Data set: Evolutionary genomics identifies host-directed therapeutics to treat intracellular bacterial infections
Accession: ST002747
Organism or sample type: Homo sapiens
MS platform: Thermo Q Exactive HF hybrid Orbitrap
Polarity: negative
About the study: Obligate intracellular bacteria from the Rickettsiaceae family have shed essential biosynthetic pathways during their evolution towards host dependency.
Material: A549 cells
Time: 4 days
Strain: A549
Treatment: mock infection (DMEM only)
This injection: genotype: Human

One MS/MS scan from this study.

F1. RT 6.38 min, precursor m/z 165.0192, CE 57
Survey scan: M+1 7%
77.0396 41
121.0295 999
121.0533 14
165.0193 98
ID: C8H5O4-; most likely C8H6O4 as [M-H]-. No structure assigned. Confidence 0.92.
Peaks:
77.0396 C6H5-
121.0295 C7H5O2-
165.0193 C8H5O4- (precursor)
Ranked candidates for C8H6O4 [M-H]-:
Terephthalic acid, O=C(O)c1ccc(C(=O)O)cc1 (30%)
something else (70%)
